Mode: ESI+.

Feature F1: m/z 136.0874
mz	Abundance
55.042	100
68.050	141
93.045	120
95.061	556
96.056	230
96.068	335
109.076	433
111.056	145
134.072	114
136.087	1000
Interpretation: Composition C7H10N3+; not identified further. (p = 0.94). Elutes at 7.5 min.
Assigned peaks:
  136.087 C7H10N3+ precursor
  109.076 C6H9N2+ (loss of HCN)
  96.056 C4H6N3+ (loss of C3H4)
  95.061 C5H7N2+ (loss of C2H3N)
  93.045 C5H5N2+ (loss of C2H5N)
  68.050 C4H6N+ (loss of C3H4N2)
